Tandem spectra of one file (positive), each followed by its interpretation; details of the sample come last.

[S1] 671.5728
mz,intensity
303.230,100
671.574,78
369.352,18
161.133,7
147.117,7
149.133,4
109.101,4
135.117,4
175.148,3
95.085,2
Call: Fragments: 369.352 C27H45+, 303.230 C18H32NaO2+. Lipid CE 18:2 (C45H76O2, [M+Na]+); chains and positions are not fixed. RT 28.3 min.

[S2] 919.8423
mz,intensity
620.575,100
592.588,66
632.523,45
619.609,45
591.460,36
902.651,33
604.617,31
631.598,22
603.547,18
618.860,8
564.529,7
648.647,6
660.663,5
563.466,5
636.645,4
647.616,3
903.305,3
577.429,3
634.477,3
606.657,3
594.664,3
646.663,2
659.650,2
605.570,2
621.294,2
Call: Composition C57H111N2O6+; not identified further. Another ion of the same compound would help confirm this. RT 28.4 min.

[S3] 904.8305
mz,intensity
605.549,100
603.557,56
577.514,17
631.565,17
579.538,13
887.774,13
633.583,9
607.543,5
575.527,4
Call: Main product ions: 633.583 C41H77O4+, 631.565 C41H75O4+, 605.549 C39H73O4+, 603.557 C36H75O6+. Ion C57H110NO6+, likely [M+NH4]+ of C57H106O6; structure open. Class: Glycerolipids. RT 28.5 min.

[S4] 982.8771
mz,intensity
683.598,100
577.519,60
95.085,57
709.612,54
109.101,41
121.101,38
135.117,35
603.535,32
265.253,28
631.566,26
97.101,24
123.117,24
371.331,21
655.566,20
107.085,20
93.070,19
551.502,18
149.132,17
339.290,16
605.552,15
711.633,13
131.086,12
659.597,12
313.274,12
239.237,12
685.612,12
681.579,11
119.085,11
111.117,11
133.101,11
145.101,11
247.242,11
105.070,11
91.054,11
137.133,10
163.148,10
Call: Fragment formulas: 709.612 C47H81O4+, 683.598 C45H79O4+, 577.519 C37H69O4+, 95.085 C7H11+. [M+NH4]+ of TG 60:5, C63H112O6 (rule-based lipid annotation). Sum composition; the individual chains are not resolved. RT 28.5 min.

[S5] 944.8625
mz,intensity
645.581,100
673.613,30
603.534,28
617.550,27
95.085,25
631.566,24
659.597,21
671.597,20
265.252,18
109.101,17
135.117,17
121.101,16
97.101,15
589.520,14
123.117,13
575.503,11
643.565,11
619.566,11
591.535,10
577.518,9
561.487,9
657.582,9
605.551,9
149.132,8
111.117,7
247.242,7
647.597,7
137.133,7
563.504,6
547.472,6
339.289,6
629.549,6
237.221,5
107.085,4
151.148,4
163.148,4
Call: Assigned ions: 673.613 C44H81O4+, 645.581 C42H77O4+, 631.566 C41H75O4+, 617.550 C40H73O4+, 603.534 C39H71O4+, 95.085 C7H11+. triacylglycerol; TG 57:3; C60H110O6; [M+NH4]+. RT 28.6 min.

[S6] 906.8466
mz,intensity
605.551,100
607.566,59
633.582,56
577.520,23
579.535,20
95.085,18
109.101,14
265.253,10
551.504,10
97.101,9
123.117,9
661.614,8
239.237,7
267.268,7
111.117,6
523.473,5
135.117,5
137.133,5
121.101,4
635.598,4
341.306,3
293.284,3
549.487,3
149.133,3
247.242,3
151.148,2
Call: Fragment formulas: 633.582 C41H77O4+, 607.566 C39H75O4+, 605.551 C39H73O4+. triacylglycerol; TG 54:1; C57H108O6; [M+NH4]+. RT 28.8 min.

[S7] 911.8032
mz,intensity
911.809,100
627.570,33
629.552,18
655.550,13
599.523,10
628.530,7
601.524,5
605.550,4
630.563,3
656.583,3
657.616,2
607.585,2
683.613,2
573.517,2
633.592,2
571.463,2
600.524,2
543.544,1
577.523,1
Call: Ion formula probably C57H108NaO6+. RT 28.9 min.

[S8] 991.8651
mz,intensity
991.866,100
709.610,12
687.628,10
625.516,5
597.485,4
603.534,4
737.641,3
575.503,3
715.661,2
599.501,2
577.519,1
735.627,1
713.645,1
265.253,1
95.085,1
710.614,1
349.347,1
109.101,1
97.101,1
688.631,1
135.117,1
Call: Fragments: 709.610 C45H82NaO4+, 625.516 C39H70NaO4+. Ion formula probably C63H116NaO6+. RT 29.2 min.

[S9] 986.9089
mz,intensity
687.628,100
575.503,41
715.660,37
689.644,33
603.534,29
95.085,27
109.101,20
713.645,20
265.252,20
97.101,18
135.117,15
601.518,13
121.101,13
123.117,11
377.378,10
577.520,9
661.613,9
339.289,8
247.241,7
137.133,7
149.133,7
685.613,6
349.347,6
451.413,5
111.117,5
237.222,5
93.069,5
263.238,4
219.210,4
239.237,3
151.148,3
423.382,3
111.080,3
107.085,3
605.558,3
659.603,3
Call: Assigned ions: 687.628 C45H83O4+, 575.503 C37H67O4+. Level 3: TG 60:3 | C63H116O6 | [M+NH4]+. RT 29.3 min.

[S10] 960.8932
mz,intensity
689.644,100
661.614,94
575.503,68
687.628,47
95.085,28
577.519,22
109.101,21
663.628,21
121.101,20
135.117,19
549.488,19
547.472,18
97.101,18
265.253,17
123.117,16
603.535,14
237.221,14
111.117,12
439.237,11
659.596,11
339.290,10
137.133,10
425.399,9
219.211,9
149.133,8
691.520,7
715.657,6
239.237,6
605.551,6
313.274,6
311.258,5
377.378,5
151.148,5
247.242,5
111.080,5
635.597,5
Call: Fragment formulas: 689.644 C45H85O4+, 661.614 C43H81O4+, 575.503 C37H67O4+. triacylglycerol; TG 58:2; C61H114O6; [M+NH4]+. RT 29.4 min.

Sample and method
Source: Homo sapiens
Acquired on: LTQ Orbitrap Velos
This injection: treatment: Zika virus infection; material: cultured cells (lipid extract); method: positive ion mode lipidomics, LC-MS/MS; strain: Huh7 cell line; time: 48 h post infection
Project: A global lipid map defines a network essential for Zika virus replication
